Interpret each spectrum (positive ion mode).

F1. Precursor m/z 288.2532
288.254 14 precursor
277.038 6
227.201 27 C14H27O2+ (C2H7NO lost)
106.086 100 C4H12NO2+
88.076 48 C4H10NO+
75.946 6
Annotation: Lauryl diethanolamide, CCCCCCCCCCCC(=O)N(CCO)CCO or a close isomer (C16H33NO3, [M+H]+). Eluted at 1293 s. Energy setting: 30.
Structure candidates for C16H33NO3 [M+H]+, most likely first: Lauryl diethanolamide, CCCCCCCCCCCC(=O)N(CCO)CCO, p=0.16; other, p=0.84

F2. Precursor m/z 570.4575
371.228 23 C16H35O9+
221.140 6
177.112 32 C8H17O4+
133.086 100 C6H13O3+
89.059 80 C4H9O2+
Annotation: Likely formula C29H60O9 ([M+NH4]+, ion C29H64NO9+). Class: Organooxygen compounds. Eluted at 1293 s. Energy setting: 30.
Structure candidates for C29H60O9 [M+NH4]+, most likely first: CCCCCCCCCCCC(C)OCCOCCOCCOCCOCCOCCOCCOCCO, p=0.26; CCCCCCCCCCCCCOCCOCCOCCOCCOCCOCCOCCOCCO, p=0.14; CCCCCCCCCCC(CC)OCCOCCOCCOCCOCCOCCOCCOCCO (in silico), p=0.04; CCCCCCC(CCCCCC)OCCOCCOCCOCCOCCOCCOCCOCCO (in silico), p=0.03; other, p=0.53

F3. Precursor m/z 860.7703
853.579 12
592.572 22
590.530 20
589.524 20
578.565 22
577.560 13
575.501 100 C37H67O4+
427.878 12
251.239 12
135.118 22
121.101 23 C9H13+
109.101 18 C8H13+
97.101 22 C7H13+
95.086 25 C7H11+
Annotation: Lipid: TG 51:3 (C54H98O6, [M+NH4]+). Sum composition; the individual chains are not resolved. Eluted at 1294 s. Energy setting: 30.

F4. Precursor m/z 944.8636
659.599 5
632.569 8
631.566 100 C41H75O4+
603.535 5 C39H71O4+
353.305 4 C22H41O3+
279.268 7 C19H35O+
261.258 4
149.133 4 C11H17+
135.117 6 C10H15+
123.117 5 C9H15+
121.101 5 C9H13+
111.117 4
109.101 9 C8H13+
Annotation: [M+NH4]+ of TG 57:3, C60H110O6 (rule-based lipid annotation). Sum composition; the individual chains are not resolved. Eluted at 1295 s. Energy setting: 30.

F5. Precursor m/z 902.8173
617.549 100 C40H73O4+
615.535 23 C40H71O4+
605.587 33
603.536 49
589.535 41
279.270 11
265.252 11 C18H33O+
135.116 16 C10H15+
123.117 11 C9H15+
121.102 13 C9H13+
111.117 14 C8H15+
109.101 24 C8H13+
97.101 27 C7H13+
95.085 30 C7H11+
Annotation: Likely formula C57H104O6 ([M+NH4]+, ion C57H108NO6+). Class: Glycerolipids. Eluted at 1295 s. Energy setting: 30.

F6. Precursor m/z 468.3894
283.175 61 C12H27O7+
177.112 28
133.086 84
89.060 100
88.111 22
81.957 24
Annotation: The ion is C24H54NO7+. Eluted at 1295 s. Energy setting: 30.

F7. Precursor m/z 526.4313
327.202 33 C14H31O8+
283.176 14
177.112 31
133.086 100
89.060 83
Annotation: Likely formula C27H56O8 ([M+NH4]+, ion C27H60NO8+). Class: Organooxygen compounds. Eluted at 1296 s. Energy setting: 30.
Structure candidates for C27H56O8 [M+NH4]+, most likely first: CCCCCCCCCCCCCOCCOCCOCCOCCOCCOCCOCCO, p=0.19; CCCCCCCCCCCC(C)OCCOCCOCCOCCOCCOCCOCCO (in silico), p=0.10; other, p=0.71

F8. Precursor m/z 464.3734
439.256 6
364.226 7
102.128 9 C6H16N+
88.112 19 C5H14N+
74.096 100 C4H12N+
Annotation: The ion is C28H50NO4+. Eluted at 1296 s. Energy setting: 30.

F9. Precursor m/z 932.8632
648.600 12
647.597 100 C42H79O4+
633.580 7 C41H77O4+
631.567 18 C41H75O4+
620.569 7
619.565 70 C40H75O4+
603.534 32 C39H71O4+
575.503 41 C37H67O4+
149.132 7 C11H17+
135.117 12 C10H15+
123.117 10 C9H15+
121.101 11 C9H13+
111.117 8 C8H15+
109.101 18 C8H13+
Annotation: triacylglycerol; TG 56:2; C59H110O6; [M+NH4]+. Eluted at 1298 s. Energy setting: 30.

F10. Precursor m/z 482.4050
358.156 10
283.175 56 C12H27O7+
195.123 10 C8H19O5+
177.113 23
133.086 86
89.060 100
64.027 9
Annotation: Likely formula C25H52O7 ([M+NH4]+, ion C25H56NO7+). Eluted at 1298 s. Energy setting: 30.
Structure candidates for C25H52O7 [M+NH4]+, most likely first: CCCCCCCCCCCCCOCCOCCOCCOCCOCCOCCO, p=0.28; CCCCCCCCCCCC(C)OCCOCCOCCOCCOCCOCCO (in silico), p=0.06; other, p=0.66

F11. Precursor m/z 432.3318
355.286 69
190.953 38
159.065 93 C7H11O4+
119.085 80 C9H11+
102.128 63
88.112 100
50.975 45
Annotation: The ion is C23H46NO6+. Eluted at 1298 s. Energy setting: 30.

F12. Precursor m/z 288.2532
288.254 16 precursor
227.201 20 C14H27O2+ (C2H7NO lost)
106.086 100 C4H12NO2+
88.076 49 C4H10NO+
Annotation: Lauryl diethanolamide, CCCCCCCCCCCC(=O)N(CCO)CCO or a close isomer (C16H33NO3, [M+H]+). Eluted at 1299 s. Energy setting: 30.
Structure candidates for C16H33NO3 [M+H]+, most likely first: Lauryl diethanolamide, CCCCCCCCCCCC(=O)N(CCO)CCO, p=0.16; other, p=0.84

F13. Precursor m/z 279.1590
227.171 7
149.023 100 C8H5O3+
144.960 7
123.976 7
Annotation: The ion is C16H23O4+. Class: Benzene and substituted derivatives. Eluted at 1299 s. Energy setting: 30.
Structure candidates for C16H22O4 [M+H]+, most likely first: Dibutyl phthalate, CCCCOC(=O)c1ccccc1C(=O)OCCCC, p=0.26; Octyl hydrogen phthalate, CCCCCCCCOC(=O)c1ccccc1C(=O)O, p=0.04; Diisobutyl phthalate, CC(C)COC(=O)c1ccccc1C(=O)OCC(C)C, p=0.04; other, p=0.66

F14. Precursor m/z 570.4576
371.228 24 C16H35O9+
266.061 6
177.112 33 C8H17O4+
133.086 100 C6H13O3+
102.128 7
89.059 92 C4H9O2+
Annotation: Likely formula C29H60O9 ([M+NH4]+, ion C29H64NO9+). Eluted at 1299 s. Energy setting: 30.
Structure candidates for C29H60O9 [M+NH4]+, most likely first: CCCCCCCCCCCC(C)OCCOCCOCCOCCOCCOCCOCCOCCO, p=0.26; CCCCCCCCCCCCCOCCOCCOCCOCCOCCOCCOCCOCCO, p=0.14; CCCCCCCCCCC(CC)OCCOCCOCCOCCOCCOCCOCCOCCO (in silico), p=0.04; CCCCCCC(CCCCCC)OCCOCCOCCOCCOCCOCCOCCOCCO (in silico), p=0.03; other, p=0.53

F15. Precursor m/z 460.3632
383.315 99 C23H43O4+ (C2H7NO2 lost)
159.065 100 C7H11O4+
119.085 45 C9H11+
98.015 25
88.112 44
Annotation: The ion is C25H50NO6+. Eluted at 1299 s. Energy setting: 30.

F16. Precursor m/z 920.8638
647.598 59 C42H79O4+
635.596 87 C41H79O4+
633.578 19
620.570 12
619.566 100 C40H75O4+
607.563 50 C39H75O4+
591.534 63 C38H71O4+
577.517 18 C37H69O4+
563.503 53 C36H67O4+
135.117 11 C10H15+
123.117 20 C9H15+
111.117 13 C8H15+
109.101 27 C8H13+
97.101 24 C7H13+
Annotation: triacylglycerol; TG 55:1; C58H110O6; [M+NH4]+. Sum composition; the individual chains are not resolved. Eluted at 1301 s. Energy setting: 30.

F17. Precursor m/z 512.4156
327.203 27
256.262 14 C16H34NO+
255.897 12
195.220 11
180.187 11
177.111 51 C8H17O4+
134.166 11
133.086 100 C6H13O3+
89.060 87 C4H9O2+
Annotation: Likely formula C26H54O8 ([M+NH4]+, ion C26H58NO8+). Class: Organooxygen compounds. Eluted at 1301 s. Energy setting: 30.
Structure candidates for C26H54O8 [M+NH4]+, most likely first: Dodecylheptaglycol, CCCCCCCCCCCCOCCOCCOCCOCCOCCOCCOCCO, p=0.30; CCCCCCCCCCC(C)OCCOCCOCCOCCOCCOCCOCCO (in silico), p=0.05; other, p=0.65

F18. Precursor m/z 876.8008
617.547 14
594.828 10
591.534 100 C38H71O4+
589.521 20
577.526 32
563.501 16 C36H67O4+
451.131 9
121.101 9 C9H13+
109.101 24 C8H13+
95.085 13 C7H11+
Annotation: Likely formula C55H102O6 ([M+NH4]+, ion C55H106NO6+). Eluted at 1301 s. Energy setting: 30.

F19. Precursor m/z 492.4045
102.127 100 C6H16N+
Annotation: Tentative composition C30H54NO4+. Eluted at 1302 s. Energy setting: 30.

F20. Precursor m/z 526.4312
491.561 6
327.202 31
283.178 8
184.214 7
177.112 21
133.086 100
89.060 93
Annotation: Likely formula C27H56O8 ([M+NH4]+, ion C27H60NO8+). Eluted at 1302 s. Energy setting: 30.
Structure candidates for C27H56O8 [M+NH4]+, most likely first: CCCCCCCCCCCCCOCCOCCOCCOCCOCCOCCOCCO, p=0.19; CCCCCCCCCCCC(C)OCCOCCOCCOCCOCCOCCOCCO (in silico), p=0.10; other, p=0.71

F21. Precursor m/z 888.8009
743.997 7
604.543 8
603.535 100 C39H71O4+
589.518 37 C38H69O4+
575.506 37
267.137 6 C18H19O2+
251.237 7 C17H31O+
140.918 6
135.117 12 C10H15+
121.880 6
121.101 9 C9H13+
109.101 13 C8H13+
97.102 14 C7H13+
95.085 18 C7H11+
Annotation: Lipid: TG 53:3 (C56H102O6, [M+NH4]+). Eluted at 1303 s. Energy setting: 30.

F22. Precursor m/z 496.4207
283.176 41 C12H27O7+
177.112 33
133.085 100
89.059 78
Annotation: Likely formula C26H54O7 ([M+NH4]+, ion C26H58NO7+). Eluted at 1303 s. Energy setting: 30.
Structure candidates for C26H54O7 [M+NH4]+, most likely first: 3,6,9,12,15,18-Hexaoxadotriacontan-1-ol, CCCCCCCCCCCCCCOCCOCCOCCOCCOCCOCCO, p=0.30; CCCCCCCCCCCCC(C)OCCOCCOCCOCCOCCOCCO (in silico), p=0.07; other, p=0.63

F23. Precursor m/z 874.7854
603.540 16
589.517 100 C38H69O4+
575.505 60
338.010 12
251.239 11
149.940 11
109.101 17 C8H13+
95.086 15 C7H11+
Annotation: triacylglycerol; TG 52:3; C55H100O6; [M+NH4]+. Only the total of carbons and double bonds is known. Eluted at 1303 s. Energy setting: 30.

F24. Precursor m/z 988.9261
729.675 18 C48H89O4+
703.648 25
702.644 22
691.652 34
690.653 31
689.641 100 C45H85O4+
675.621 45
674.617 28 C44H82O4+•
617.545 19
603.534 54 C39H71O4+
135.117 20 C10H15+
123.117 21 C9H15+
111.117 18 C8H15+
109.101 31 C8H13+
Annotation: [M+NH4]+ of TG 60:2, C63H118O6 (rule-based lipid annotation). Eluted at 1304 s. Energy setting: 30.

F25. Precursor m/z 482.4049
283.174 54 C12H27O7+
177.113 29
133.086 91
89.060 100
88.112 16
Annotation: Likely formula C25H52O7 ([M+NH4]+, ion C25H56NO7+). Eluted at 1304 s. Energy setting: 30.
Structure candidates for C25H52O7 [M+NH4]+, most likely first: CCCCCCCCCCCCCOCCOCCOCCOCCOCCOCCO, p=0.28; CCCCCCCCCCCC(C)OCCOCCOCCOCCOCCOCCO (in silico), p=0.06; other, p=0.66

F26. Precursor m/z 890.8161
606.555 9
605.550 100 C39H73O4+
603.533 31 C39H71O4+
591.531 25
589.518 13 C38H69O4+
577.527 38
268.300 12 C18H38N+
265.252 9 C18H33O+
135.117 10 C10H15+
121.101 9 C9H13+
111.117 11 C8H15+
109.101 15 C8H13+
97.101 16 C7H13+
95.085 20 C7H11+
Annotation: Tentative composition C56H108NO6+. Eluted at 1304 s. Energy setting: 30.

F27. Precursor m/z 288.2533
288.253 10 precursor
227.201 22 C14H27O2+ (C2H7NO lost)
113.840 5
106.086 100 C4H12NO2+
99.122 5
88.075 45 C4H10NO+
57.012 5
Annotation: Lauryl diethanolamide, CCCCCCCCCCCC(=O)N(CCO)CCO or a close isomer (C16H33NO3, [M+H]+). Eluted at 1305 s. Energy setting: 30.
Structure candidates for C16H33NO3 [M+H]+, most likely first: Lauryl diethanolamide, CCCCCCCCCCCC(=O)N(CCO)CCO, p=0.16; other, p=0.84

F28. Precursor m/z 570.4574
371.228 17
289.090 7
177.112 25 C8H17O4+
133.086 88 C6H13O3+
89.059 100 C4H9O2+
Annotation: Likely formula C29H60O9 ([M+NH4]+, ion C29H64NO9+). Class: Organooxygen compounds. Eluted at 1305 s. Energy setting: 30.
Structure candidates for C29H60O9 [M+NH4]+, most likely first: CCCCCCCCCCCC(C)OCCOCCOCCOCCOCCOCCOCCOCCO, p=0.26; CCCCCCCCCCCCCOCCOCCOCCOCCOCCOCCOCCOCCO, p=0.14; CCCCCCCCCCC(CC)OCCOCCOCCOCCOCCOCCOCCOCCO (in silico), p=0.04; CCCCCCC(CCCCCC)OCCOCCOCCOCCOCCOCCOCCOCCO (in silico), p=0.03; other, p=0.53

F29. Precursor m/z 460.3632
383.315 47 C23H43O4+ (C2H7NO2 lost)
159.065 100 C7H11O4+
119.085 50 C9H11+
88.112 35
83.056 18
Annotation: The ion is C25H50NO6+. Class: Glycerolipids. Eluted at 1305 s. Energy setting: 30.

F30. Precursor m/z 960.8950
676.632 13
675.628 100 C44H83O4+
661.612 9 C43H81O4+
648.601 13
647.597 100 C42H79O4+
631.566 13 C41H75O4+
603.534 79 C39H71O4+
575.504 22 C37H67O4+
149.132 9 C11H17+
135.117 14 C10H15+
123.117 11 C9H15+
121.101 13 C9H13+
111.116 10 C8H15+
109.101 22 C8H13+
Annotation: Level 3: TG 58:2 | C61H114O6 | [M+NH4]+. Only the total of carbons and double bonds is known. Eluted at 1307 s. Energy setting: 30.

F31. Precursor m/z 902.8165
856.505 14
855.792 13
765.754 15
634.693 13
617.551 100 C40H73O4+
603.534 100 C39H71O4+
589.520 59
339.287 18
265.254 16
97.101 23 C7H13+
95.085 34 C7H11+
Annotation: Lipid: TG 54:3 (C57H104O6, [M+NH4]+). Eluted at 1307 s. Energy setting: 30.

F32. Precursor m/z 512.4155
468.318 12
431.193 12
392.770 12
327.202 39
177.113 30 C8H17O4+
134.963 13
133.086 100 C6H13O3+
125.865 15
89.059 85 C4H9O2+
73.065 13 C4H9O+
Annotation: Likely formula C26H54O8 ([M+NH4]+, ion C26H58NO8+). Eluted at 1307 s. Energy setting: 30.
Structure candidates for C26H54O8 [M+NH4]+, most likely first: Dodecylheptaglycol, CCCCCCCCCCCCOCCOCCOCCOCCOCCOCCOCCO, p=0.30; CCCCCCCCCCC(C)OCCOCCOCCOCCOCCOCCOCCO (in silico), p=0.05; other, p=0.65

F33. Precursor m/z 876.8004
603.530 35
597.087 22
591.529 100
589.523 32
577.518 78 C37H69O4+
563.507 22
521.024 23
203.030 19
109.102 30 C8H13+
95.085 43 C7H11+
Annotation: triacylglycerol; TG 52:2; C55H102O6; [M+NH4]+. Eluted at 1307 s. Energy setting: 30.

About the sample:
Sample origin: Caenorhabditis elegans
Mass spectrometer: Thermo Orbitrap ID-X Tribrid
Study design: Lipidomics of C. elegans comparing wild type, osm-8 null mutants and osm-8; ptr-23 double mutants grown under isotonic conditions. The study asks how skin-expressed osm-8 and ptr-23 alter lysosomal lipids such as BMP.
Material: whole worms (day 1 adults)
Method: positive mode lipidomics, C18
Genotype: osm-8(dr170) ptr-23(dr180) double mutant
Medium: NGM plates with OP50, 51 mM NaCl
Time: day 1 adult
Dataset: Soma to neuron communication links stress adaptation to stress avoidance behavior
